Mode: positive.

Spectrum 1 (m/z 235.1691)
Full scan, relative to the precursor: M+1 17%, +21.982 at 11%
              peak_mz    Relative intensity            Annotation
              57.0701                    56 C4H9+ (loss of C11H14O2)
              84.9598                     1
              91.0542                     1
              95.0493                     3 C6H7O+ (loss of C9H16O)
             107.0492                     2
             123.0442                     3 C7H7O2+ (loss of C8H16)
             163.0755                     1
             179.1069                    28 C11H15O2+ (loss of C4H8)
             203.0529                     2
             219.1389                     1
             235.1696                   100 C15H23O2+ (precursor)
Assignment: Composition C15H23O2+; not identified further. Observed at 549 s. Energy setting: 60.

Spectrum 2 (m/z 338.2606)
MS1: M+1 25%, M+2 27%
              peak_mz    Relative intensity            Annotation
              58.0653                    12              C3H8N+
              65.0386                     7               C5H5+
              69.0699                     1
              91.0543                   100               C7H7+
              92.0262                     6            C3H7ClN+
             125.0153                     1
             210.2220                     1
             212.2373                     3
             246.1985                     7 C14H29ClN+ (loss of C7H8)
             338.2616                    19 C21H37ClN+ (precursor)
Assignment: Composition C21H37ClN+; not identified further. Observed at 549 s. Energy setting: 60.

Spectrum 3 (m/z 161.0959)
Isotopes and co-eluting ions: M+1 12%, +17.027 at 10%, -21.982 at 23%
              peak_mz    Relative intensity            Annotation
              68.9426                     6
              79.0541                     7 C6H7+ (loss of C5H6O)
              84.9439                     8
              86.9928                     8
              91.0542                    11 C7H7+ (loss of C4H6O)
              95.0493                     6 C6H7O+ (loss of C5H6)
              98.9595                    13
             105.0036                    15
             105.0700                    34 C8H9+ (loss of C3H4O)
             115.0547                     6 C9H7+ (loss of C2H6O)
             117.0698                     6 C9H9+ (loss of C2H4O)
             119.0190                    10
             121.0652                    18 C8H9O+ (loss of C3H4)
             128.0620                     8             C10H8+•
             131.0491                    13 C9H7O+ (loss of C2H6)
             132.9589                     9
             133.0650                    10 C9H9O+ (loss of C2H4)
             133.1016                    15 C10H13+ (loss of CO)
             145.0650                     8 C10H9O+ (loss of CH4)
             146.0728                    23           C10H10O+•
             147.0138                     8
             161.0963                   100 C11H13O+ (precursor)
Assignment: Composition C11H13O+; not identified further. Observed at 552 s. Energy setting: 60.

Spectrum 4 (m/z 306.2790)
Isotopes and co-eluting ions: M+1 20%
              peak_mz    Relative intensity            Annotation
              58.0653                     4
              60.0445                     1
              65.0386                     5               C5H5+
              91.0543                   100               C7H7+
             134.0964                     1
             198.2219                     1
             214.2168                     1
             306.2793                     5 C20H36NO+ (precursor)
Assignment: Ion C20H36NO+, likely [M]+ of C20H36NO; structure open. Observed at 556 s. Energy setting: 60.
Ranked candidates for C20H36NO [M]+: 0.07 CCCCCCCCCCCC[N+](C)(O)Cc1ccccc1 (in silico); 0.06 C[N+](C)(CCCCCCCCCCCO)Cc1ccccc1 (in silico); 0.87 other

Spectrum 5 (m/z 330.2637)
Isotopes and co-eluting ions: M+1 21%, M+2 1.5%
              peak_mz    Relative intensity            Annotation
              55.0544                    35               C4H7+
              57.0337                    12              C3H5O+
              67.0543                   100               C5H7+
              69.0699                    32               C5H9+
              79.0543                    60               C6H7+
              81.0699                    80               C6H9+
              83.0493                    19              C5H7O+
              83.0856                    18              C6H11+
              91.0543                    54               C7H7+
              93.0700                    52               C7H9+
              95.0492                    23              C6H7O+
              95.0856                    41              C7H11+
              97.0648                    11              C6H9O+
             105.0700                    20               C8H9+
             107.0856                    19              C8H11+
             109.1014                    31              C8H13+
             119.0854                    13              C9H11+
             121.1014                    13              C9H13+
             133.1015                    12 C10H13+ (loss of C8H23NO4)
             139.1120                    13 C9H15O+ (loss of C9H21NO3)
             173.1176                    17 C9H17O3+ (loss of C9H19NO)
             277.2159                    11 C18H29O2+ (loss of 2 H2O + NH3)
Assignment: Composition C18H36NO4+; not identified further. Observed at 557 s. Energy setting: 60.

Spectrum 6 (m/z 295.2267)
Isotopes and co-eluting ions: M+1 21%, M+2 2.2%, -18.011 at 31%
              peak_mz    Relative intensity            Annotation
              55.0181                    15              C3H3O+
              55.0545                    49               C4H7+
              67.0543                   100               C5H7+
              69.0699                    32               C5H9+
              71.0855                    14              C5H11+
              79.0543                    67               C6H7+
              81.0700                    81               C6H9+
              83.0492                    20              C5H7O+
              83.0856                    22              C6H11+
              84.9598                    22
              90.9767                    21
              91.0543                    48               C7H7+
              93.0699                    55               C7H9+
              95.0492                    27              C6H7O+
              95.0855                    41              C7H11+
              97.1015                    14 C7H13+ (loss of C11H18O3)
             105.0701                    30 C8H9+ (loss of C10H22O3)
             107.0857                    25 C8H11+ (loss of C10H20O3)
             109.1011                    16 C8H13+ (loss of C10H18O3)
             119.0856                    14 C9H11+ (loss of C9H20O3)
             121.1014                    17 C9H13+ (loss of C9H18O3)
             277.2164                    24 C18H29O2+ (loss of H2O)
Assignment: Ion C18H31O3+, likely [M+H]+ of C18H30O3; structure open. Observed at 557 s. Energy setting: 60.

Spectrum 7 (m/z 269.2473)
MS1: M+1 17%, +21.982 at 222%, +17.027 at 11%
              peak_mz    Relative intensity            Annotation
              55.0544                    27               C4H7+
              57.0701                    12               C4H9+
              67.0543                    42               C5H7+
              69.0699                   100               C5H9+
              79.0543                    12 C6H7+ (loss of C11H26O2)
              81.0699                    49 C6H9+ (loss of C11H24O2)
              83.0855                    33 C6H11+ (loss of C11H22O2)
              85.0648                    12 C5H9O+ (loss of C12H24O)
              93.0700                    12 C7H9+ (loss of C10H24O2)
              95.0856                    50 C7H11+ (loss of C10H22O2)
              97.1012                    13 C7H13+ (loss of C10H20O2)
             107.0856                    21 C8H11+ (loss of C9H22O2)
             109.1013                    70 C8H13+ (loss of C9H20O2)
             111.1169                    12 C8H15+ (loss of C9H18O2)
             121.1012                    19 C9H13+ (loss of C8H20O2)
             123.1169                    42 C9H15+ (loss of C8H18O2)
             135.1168                    11 C10H15+ (loss of C7H18O2)
             137.1326                    19 C10H17+ (loss of C7H16O2)
             149.1326                    12
             151.1482                     8 C11H19+ (loss of C6H14O2)
             163.1484                     8
             191.1796                    13 C14H23+ (loss of C3H10O2)
Assignment: Composition C17H33O2+; not identified further. Observed at 568 s. Energy setting: 60.

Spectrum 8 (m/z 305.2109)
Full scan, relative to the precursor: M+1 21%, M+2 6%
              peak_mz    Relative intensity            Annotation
              57.0701                    35               C4H9+
              84.9598                     9
              91.0543                     8               C7H7+
             105.0699                     4               C8H9+
             119.0856                     4
             128.0620                     2
             129.0701                     3
             131.0858                     3
             133.1014                     3
             147.0444                     3
             157.1013                     3
             161.0963                     6 C11H13O+ (loss of C8H16O2)
             179.1069                    16 C11H15O2+ (loss of C8H14O)
             189.1272                     5 C13H17O+ (loss of C6H12O2)
             203.1063                     2
             203.1436                     4 C14H19O+ (loss of C5H10O2)
             217.1590                    24 C15H21O+ (loss of C4H8O2)
             219.1745                    15 C15H23O+ (loss of C4H6O2)
             232.1825                     7
             235.1695                    19 C15H23O2+ (loss of C4H6O)
             263.2010                   100 C17H27O2+ (loss of C2H2O)
             305.2116                    25 C19H29O3+ (precursor)
Assignment: Composition C19H29O3+; not identified further. Observed at 569 s. Energy setting: 60.

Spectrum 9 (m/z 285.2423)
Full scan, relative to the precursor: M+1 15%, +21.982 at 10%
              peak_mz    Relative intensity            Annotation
              55.0544                    42               C4H7+
              57.0337                    23              C3H5O+
              57.0700                    48               C4H9+
              60.0809                    48
              67.0543                    87               C5H7+
              69.0699                    78               C5H9+
              71.0492                    19              C4H7O+
              71.0855                    38              C5H11+
              79.0544                    22               C6H7+
              81.0700                   100               C6H9+
              83.0855                    53              C6H11+
              85.0650                    18              C5H9O+
              91.0543                    16 C7H7+ (loss of C10H26O3)
              93.0700                    23 C7H9+ (loss of C10H24O3)
              95.0857                    74 C7H11+ (loss of C10H22O3)
              97.1013                    34 C7H13+ (loss of C10H20O3)
              99.0806                    28 C6H11O+ (loss of C11H22O2)
             109.1013                    40 C8H13+ (loss of C9H20O3)
             121.1013                    22 C9H13+ (loss of C8H20O3)
             123.1166                    22 C9H15+ (loss of C8H18O3)
             135.1170                    14 C10H15+ (loss of C7H18O3)
             137.1326                    16 C10H17+ (loss of C7H16O3)
Assignment: Composition C17H33O3+; not identified further. Observed at 579 s. Energy setting: 60.

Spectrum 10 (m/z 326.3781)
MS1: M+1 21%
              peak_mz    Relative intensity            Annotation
              57.0701                    11               C4H9+
              58.0653                    13              C3H8N+
              71.0856                     3              C5H11+
              85.1012                     1              C6H13+
             184.2063                     2 C12H26N+ (loss of C10H22)
             186.2218                    16 C12H28N+ (loss of C10H20)
             326.3788                   100 C22H48N+ (precursor)
Assignment: Composition C22H48N+; not identified further. Likely class: Organonitrogen compounds. Observed at 584 s. Energy setting: 60.

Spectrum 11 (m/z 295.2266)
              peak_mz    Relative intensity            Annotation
              55.0545                    31               C4H7+
              67.0543                   100               C5H7+
              69.0699                    29               C5H9+
              71.0856                    54              C5H11+
              79.0543                    90               C6H7+
              81.0700                    79               C6H9+
              83.0493                    28              C5H7O+
              91.0543                    77               C7H7+
              93.0700                    85               C7H9+
              95.0493                    39              C6H7O+
              95.0856                    51              C7H11+
              99.0806                    28 C6H11O+ (loss of C12H20O2)
             105.0446                    16
             105.0700                    29 C8H9+ (loss of C10H22O3)
             107.0856                    36 C8H11+ (loss of C10H20O3)
             109.1013                    16 C8H13+ (loss of C10H18O3)
             119.0856                    21 C9H11+ (loss of C9H20O3)
             121.1014                    28 C9H13+ (loss of C9H18O3)
             135.1169                    36 C10H15+ (loss of C8H16O3)
             151.1117                    19 C10H15O+ (loss of C8H16O2)
             161.1327                    15 C12H17+ (loss of C6H14O3)
             179.1433                    78 C12H19O+ (loss of C6H12O2)
Assignment: Ion C18H31O3+, likely [M+H]+ of C18H30O3; structure open. Observed at 587 s. Energy setting: 60.

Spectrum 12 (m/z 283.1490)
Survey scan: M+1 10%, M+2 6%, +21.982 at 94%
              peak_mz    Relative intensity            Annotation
              55.0544                     3
              56.9649                     1
              57.0701                     9               C4H9+
              67.0544                     4
              69.0699                     7               C5H9+
              71.0854                     2
              79.0542                     3
              81.0701                     5               C6H9+
              83.0853                     3
              93.0698                     2
              95.0856                     4
              96.9509                     2
              97.0649                     2
              97.1012                     2
              98.9843                     8
             107.0856                     3
             109.1015                     2
             114.9615                   100 H4O3PS+ (loss of C12H24)
             123.1169                     2
             135.1169                     1
             171.0240                    19 C4H12O3PS+ (loss of C8H16)
             188.9692                     2
Assignment: Ion C12H28O3PS+, likely [M+H]+ of C12H27O3PS; structure open. Observed at 588 s. Energy setting: 60.
Ranked candidates for C12H27O3PS [M+H]+: 0.12 CCCCOP(=S)(OCCCC)OCCCC; 0.10 1-[butoxy(butylsulfanyl)phosphoryl]oxybutane, CCCCOP(=O)(OCCCC)SCCCC; 0.05 CC(C)COP(=O)(OCC(C)C)SCC(C)C; 0.73 other

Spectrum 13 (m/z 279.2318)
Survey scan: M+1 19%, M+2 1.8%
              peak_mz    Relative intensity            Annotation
              55.0544                     4               C4H7+
              65.0386                    10               C5H5+
              67.0543                   100               C5H7+
              69.0699                     6               C5H9+
              79.0543                    22               C6H7+
              81.0700                    78 C6H9+ (loss of C12H22O2)
              83.0855                     3
              91.0542                     6 C7H7+ (loss of C11H24O2)
              93.0699                    10 C7H9+ (loss of C11H22O2)
              95.0856                    51 C7H11+ (loss of C11H20O2)
             105.0699                     3
             107.0856                     5 C8H11+ (loss of C10H20O2)
             109.1013                    15 C8H13+ (loss of C10H18O2)
             121.0285                     4
             121.1013                     4
             123.1169                     7 C9H15+ (loss of C9H16O2)
             131.0854                     3
             135.1169                     3
             137.1325                     4 C10H17+ (loss of C8H14O2)
             149.0235                    22
             173.1325                     3
             279.2320                     3 C18H31O2+ (precursor)
Assignment: Composition C18H31O2+; not identified further. Likely class: Fatty Acyls. Observed at 590 s. Energy setting: 60.

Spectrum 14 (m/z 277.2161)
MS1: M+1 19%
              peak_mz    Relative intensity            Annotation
              53.0388                    26               C4H5+
              55.0544                    29               C4H7+
              67.0543                   100               C5H7+
              69.0699                    45               C5H9+
              79.0543                    81 C6H7+ (loss of C12H22O2)
              81.0336                    97 C5H5O+ (loss of C13H24O)
              81.0699                    67 C6H9+ (loss of C12H20O2)
              83.0492                    20 C5H7O+ (loss of C13H22O)
              91.0543                    60 C7H7+ (loss of C11H22O2)
              93.0700                    54 C7H9+ (loss of C11H20O2)
              95.0492                    69 C6H7O+ (loss of C12H22O)
              95.0856                    29 C7H11+ (loss of C11H18O2)
             105.0449                    15
             105.0700                    34 C8H9+ (loss of C10H20O2)
             107.0856                    30 C8H11+ (loss of C10H18O2)
             109.0652                    12 C7H9O+ (loss of C11H20O)
             109.1011                    18 C8H13+ (loss of C10H16O2)
             119.0857                    19 C9H11+ (loss of C9H18O2)
             133.1013                    19 C10H13+ (loss of C8H16O2)
             147.1174                    13 C11H15+ (loss of C7H14O2)
             151.1119                    35 C10H15O+ (loss of C8H14O)
             277.2162                    25 C18H29O2+ (precursor)
Assignment: Composition C18H29O2+; not identified further. Observed at 591 s. Energy setting: 60.

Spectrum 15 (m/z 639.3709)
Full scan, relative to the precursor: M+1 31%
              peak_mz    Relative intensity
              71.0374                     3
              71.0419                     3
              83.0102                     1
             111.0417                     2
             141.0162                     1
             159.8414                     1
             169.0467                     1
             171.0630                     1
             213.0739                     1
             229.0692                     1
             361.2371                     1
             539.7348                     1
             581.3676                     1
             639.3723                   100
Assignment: No annotation. Observed at 595 s. Energy setting: 60.

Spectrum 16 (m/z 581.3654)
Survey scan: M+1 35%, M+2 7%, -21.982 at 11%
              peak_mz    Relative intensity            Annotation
              68.0233                     1
              83.0103                     2           C2H4NaO2+
              98.0340                     1
             111.0417                     2           C4H8NaO2+
             112.0495                     1
             127.0367                     1           C4H8NaO3+
             142.0601                     1
             155.0679                     2          C6H12NaO3+
             171.0628                     2          C6H12NaO4+
             199.0947                     1          C8H16NaO4+
             243.1206                     1         C10H20NaO5+
             331.1732                     1         C14H28NaO7+
             581.3671                   100 C30H54NaO9+ (precursor)
Assignment: Ion C30H54NaO9+, likely [M+Na]+ of C30H54O9; structure open. Observed at 597 s. Energy setting: 60.
Ranked candidates for C30H54O9 [M+Na]+: 0.49 Anapoe-X-114, CC(C)(C)CC(C)(C)c1ccc(OCCOCCOCCOCCOCCOCCOCCOCCO)cc1; 0.18 CCCCCCCCc1ccc(OCCOCCOCCOCCOCCOCCOCCOCCO)cc1; 0.33 other

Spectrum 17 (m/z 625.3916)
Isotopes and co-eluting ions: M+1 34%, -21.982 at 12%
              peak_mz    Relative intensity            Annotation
              68.0233                     1
              83.0103                     2           C2H4NaO2+
              98.0339                     1
             111.0417                     3           C4H8NaO2+
             112.0495                     1
             127.0366                     3           C4H8NaO3+
             142.0601                     1
             155.0679                     2          C6H12NaO3+
             156.0757                     1
             171.0628                     1          C6H12NaO4+
             199.0942                     2          C8H16NaO4+
             215.0891                     1          C8H16NaO5+
             243.1202                     1         C10H20NaO5+
             271.1516                     1         C12H24NaO5+
             287.1465                     1         C12H24NaO6+
             303.1422                     1         C12H24NaO7+
             375.1997                     1         C16H32NaO8+
             553.2977                     1 C27H46NaO10+ (loss of C5H12)
             625.3934                   100 C32H58NaO10+ (precursor)
Assignment: Ion C32H58NaO10+, likely [M+Na]+ of C32H58O10; structure open. Observed at 598 s. Energy setting: 60.
Ranked candidates for C32H58O10 [M+Na]+: 0.48 Igepal CA, CC(C)(C)CC(C)(C)c1ccc(OCCOCCOCCOCCOCCOCCOCCOCCOCCO)cc1; 0.04 CCCCCCCCc1ccccc1OCCOCCOCCOCCOCCOCCOCCOCCOCCO; 0.48 other

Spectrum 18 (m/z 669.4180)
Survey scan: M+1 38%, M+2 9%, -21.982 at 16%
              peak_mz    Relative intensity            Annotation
              68.0233                     1
              83.0104                     2           C2H4NaO2+
              98.0339                     1
             111.0418                     3           C4H8NaO2+
             112.0495                     1
             127.0366                     2           C4H8NaO3+
             142.0601                     1
             155.0680                     2          C6H12NaO3+
             171.0629                     2          C6H12NaO4+
             199.0941                     1          C8H16NaO4+
             215.0890                     1          C8H16NaO5+
             243.1206                     2         C10H20NaO5+
             259.1159                     1         C10H20NaO6+
             287.1462                     1         C12H24NaO6+
             331.1730                     1         C14H28NaO7+
             347.1682                     1         C14H28NaO8+
             419.2245                     1         C18H36NaO9+
             669.4195                   100 C34H62NaO11+ (precursor)
Assignment: Ion C34H62NaO11+, likely [M+Na]+ of C34H62O11; structure open. Observed at 598 s. Energy setting: 60.
Ranked candidates for C34H62O11 [M+Na]+: 0.49 Oxtoxynol-10, CC(C)(C)CC(C)(C)c1ccc(OCCOCCOCCOCCOCCOCCOCCOCCOCCOCCO)cc1; 0.05 CC(C)(C)CC(C)(C)c1ccccc1OCCOCCOCCOCCOCCOCCOCCOCCOCCOCCO; 0.04 CCOC(COCCOCCOCCOCCOCCOCCOCCOCCO)Oc1ccc(C(C)(C)CC(C)(C)C)cc1; 0.04 CC(C)(C)c1ccc(OCCOCCOCCOCCOCCOCCOCCOCCOCCOCCO)c(C(C)(C)C)c1; 0.38 other

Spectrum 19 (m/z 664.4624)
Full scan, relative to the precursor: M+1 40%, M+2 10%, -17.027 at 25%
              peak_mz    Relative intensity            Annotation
              57.0701                    75               C4H9+
              87.0441                    18             C4H7O2+
              89.0598                   100             C4H9O2+
              91.0543                    26               C7H7+
              93.0699                    10               C7H9+
              95.0492                    12              C6H7O+
             103.0543                    10               C8H7+
             105.0448                     7
             105.0700                     6               C8H9+
             117.0699                    10               C9H9+
             118.0778                    20             C9H10+•
             119.0493                     6              C8H7O+
             119.0856                     8              C9H11+
             121.0649                    32              C8H9O+
             133.0860                    43            C6H13O3+
             135.0805                     4             C9H11O+
             147.0805                    13            C10H11O+
             149.0962                     6            C10H13O+
             165.0911                    12           C10H13O2+
             177.1122                     7            C8H17O4+
             233.1902                    25            C16H25O+
             277.2166                    28           C18H29O2+
Assignment: Ion C34H66NO11+, likely [M+NH4]+ of C34H62O11; structure open. Observed at 599 s. Energy setting: 60.
Ranked candidates for C34H62O11 [M+NH4]+: 0.48 Oxtoxynol-10, CC(C)(C)CC(C)(C)c1ccc(OCCOCCOCCOCCOCCOCCOCCOCCOCCOCCO)cc1; 0.10 CCCCCCCCc1ccc(OCCOCCOCCOCCOCCOCCOCCOCCOCCOCCO)cc1; 0.42 other

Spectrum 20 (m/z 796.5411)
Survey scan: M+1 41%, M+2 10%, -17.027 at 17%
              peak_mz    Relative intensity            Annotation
              57.0701                    68               C4H9+
              71.0855                     6              C5H11+
              87.0443                    30             C4H7O2+
              89.0597                   100             C4H9O2+
              91.0544                    32               C7H7+
              93.0702                     5               C7H9+
              95.0494                     8              C6H7O+
             103.0546                    10               C8H7+
             105.0451                     6
             107.0858                     6              C8H11+
             117.0701                     9               C9H9+
             118.0777                    17             C9H10+•
             119.0860                     6              C9H11+
             121.0648                    22              C8H9O+
             131.0863                     5             C10H11+
             133.0860                    42            C6H13O3+
             135.0809                     5             C9H11O+
             147.0807                     9            C10H11O+
             165.0916                     5           C10H13O2+
             177.1126                     6            C8H17O4+
             233.1903                    26            C16H25O+
             277.2162                    30           C18H29O2+
Assignment: Ion C40H78NO14+, likely [M+NH4]+ of C40H74O14; structure open. Observed at 602 s. Energy setting: 60.
Ranked candidates for C40H74O14 [M+NH4]+: 0.48 Triton X-100.13, CC(C)(C)CC(C)(C)c1ccc(OCCOCCOCCOCCOCCOCCOCCOCCOCCOCCOCCOCCOCCO)cc1; 0.15 CCCCCCCCc1ccc(OCCOCCOCCOCCOCCOCCOCCOCCOCCOCCOCCOCCOCCO)cc1; 0.37 other

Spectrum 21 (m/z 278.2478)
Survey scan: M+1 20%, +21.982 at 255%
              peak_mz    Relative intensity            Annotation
              55.0545                    10               C4H7+
              65.0386                     6               C5H5+
              67.0543                   100               C5H7+
              69.0699                    13               C5H9+
              79.0543                    37 C6H7+ (loss of C12H25NO)
              81.0700                    89 C6H9+ (loss of C12H23NO)
              83.0856                     7 C6H11+ (loss of C12H21NO)
              91.0543                    17 C7H7+ (loss of C11H25NO)
              93.0700                    27 C7H9+ (loss of C11H23NO)
              95.0492                     6 C6H7O+ (loss of C12H25N)
              95.0856                    57 C7H11+ (loss of C11H21NO)
             105.0700                     9 C8H9+ (loss of C10H23NO)
             107.0856                    14 C8H11+ (loss of C10H21NO)
             109.1013                    24 C8H13+ (loss of C10H19NO)
             121.1013                    11 C9H13+ (loss of C9H19NO)
             123.1169                    12 C9H15+ (loss of C9H17NO)
             131.0856                     6 C10H11+ (loss of C8H21NO)
             135.1169                     9 C10H15+ (loss of C8H17NO)
             149.1326                     7 C11H17+ (loss of C7H15NO)
             163.1482                     6 C12H19+ (loss of C6H13NO)
             243.2109                     8 C18H27+ (loss of H2O + NH3)
             261.2216                    16 C18H29O+ (loss of NH3)
Assignment: Composition C18H32NO+; not identified further. Observed at 614 s. Energy setting: 60.

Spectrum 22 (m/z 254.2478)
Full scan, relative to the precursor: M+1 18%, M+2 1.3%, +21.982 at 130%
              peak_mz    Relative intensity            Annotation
              55.0544                    39 C4H7+ (loss of C12H25NO)
              57.0701                    45 C4H9+ (loss of C12H23NO)
              67.0543                    24 C5H7+ (loss of C11H25NO)
              69.0699                   100 C5H9+ (loss of C11H23NO)
              71.0856                    21 C5H11+ (loss of C11H21NO)
              79.0543                    19 C6H7+ (loss of C10H25NO)
              81.0699                    34 C6H9+ (loss of C10H23NO)
              83.0855                    73 C6H11+ (loss of C10H21NO)
              86.0601                    15 C4H8NO+ (loss of C12H24)
              93.0699                    22 C7H9+ (loss of C9H23NO)
              95.0856                    28 C7H11+ (loss of C9H21NO)
              97.0649                    20 C6H9O+ (loss of C10H23N)
              97.1012                    44 C7H13+ (loss of C9H19NO)
             100.0757                    20 C5H10NO+ (loss of C11H22)
             107.0856                    15 C8H11+ (loss of C8H21NO)
             109.1013                    13 C8H13+ (loss of C8H19NO)
             111.0805                    14 C7H11O+ (loss of C9H21N)
             114.0914                    18 C6H12NO+ (loss of C10H20)
             121.1012                    17 C9H13+ (loss of C7H19NO)
             135.1169                    20 C10H15+ (loss of C6H17NO)
             219.2109                    20 C16H27+ (loss of H2O + NH3)
             254.2480                    25 C16H32NO+ (precursor)
Assignment: Level 3: related to FA 18:1 amide, with -C2H4 (-28.0313 Da). That gives C16H31NO ([M+H]+). Reads as C2H4 fewer (chain two carbons shorter). Observed at 619 s. Energy setting: 60.

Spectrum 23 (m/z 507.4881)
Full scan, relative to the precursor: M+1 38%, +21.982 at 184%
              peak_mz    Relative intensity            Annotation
              55.0545                    49               C4H7+
              57.0701                    40               C4H9+
              67.0543                    24               C5H7+
              69.0700                   100               C5H9+
              71.0856                    22              C5H11+
              79.0543                    19               C6H7+
              81.0699                    39               C6H9+
              83.0856                    67              C6H11+
              86.0600                    13             C4H8NO+
              93.0700                    22               C7H9+
              95.0856                    27              C7H11+
              97.0649                    18              C6H9O+
              97.1013                    49              C7H13+
             100.0757                    18            C5H10NO+
             109.1015                    16              C8H13+
             114.0916                    14            C6H12NO+
             121.1012                    16              C9H13+
             135.1168                    22             C10H15+
             149.1327                    23             C11H17+
             219.2112                    39             C16H27+
             237.2219                    22            C16H29O+
             254.2482                    54           C16H32NO+
Assignment: Composition C32H63N2O2+; not identified further. Observed at 620 s. Energy setting: 60.

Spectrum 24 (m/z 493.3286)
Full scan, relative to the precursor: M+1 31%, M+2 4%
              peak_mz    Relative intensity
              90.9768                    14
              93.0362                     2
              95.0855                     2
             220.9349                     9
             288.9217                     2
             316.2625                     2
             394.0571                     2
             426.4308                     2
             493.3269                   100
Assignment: No confident match or formula. Observed at 625 s. Energy setting: 60.

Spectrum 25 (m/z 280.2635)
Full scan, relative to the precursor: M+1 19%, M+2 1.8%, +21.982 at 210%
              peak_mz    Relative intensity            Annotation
              55.0544                    37               C4H7+
              57.0700                    15               C4H9+
              67.0542                    92               C5H7+
              69.0699                    75               C5H9+
              79.0542                    35               C6H7+
              81.0699                   100 C6H9+ (loss of C12H25NO)
              83.0855                    46 C6H11+ (loss of C12H23NO)
              91.0542                    26 C7H7+ (loss of C11H27NO)
              93.0699                    25 C7H9+ (loss of C11H25NO)
              95.0855                    80 C7H11+ (loss of C11H23NO)
              97.1012                    24 C7H13+ (loss of C11H21NO)
             100.0757                    10 C5H10NO+ (loss of C13H24)
             105.0699                    17 C8H9+ (loss of C10H25NO)
             107.0855                    14 C8H11+ (loss of C10H23NO)
             109.1012                    36 C8H13+ (loss of C10H21NO)
             119.0856                    13 C9H11+ (loss of C9H23NO)
             121.1012                    13 C9H13+ (loss of C9H21NO)
             123.1168                    15 C9H15+ (loss of C9H19NO)
             133.1011                    14 C10H13+ (loss of C8H21NO)
             147.1168                    10 C11H15+ (loss of C7H19NO)
             245.2265                    17 C18H29+ (loss of H2O + NH3)
             263.2371                    19 C18H31O+ (loss of NH3)
Assignment: Composition C18H34NO+; not identified further. Likely class: Fatty Acyls. Observed at 628 s. Energy setting: 60.

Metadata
Organism: Cormus domestica
Mass spectrometer: Thermo Q Exactive Orbitrap
Extract: ethanol:water 4:1
Material: fruit
Method: positive mode, data-dependent top5 MS2
Time: T1 (harvest ripening stage 1)
Sample: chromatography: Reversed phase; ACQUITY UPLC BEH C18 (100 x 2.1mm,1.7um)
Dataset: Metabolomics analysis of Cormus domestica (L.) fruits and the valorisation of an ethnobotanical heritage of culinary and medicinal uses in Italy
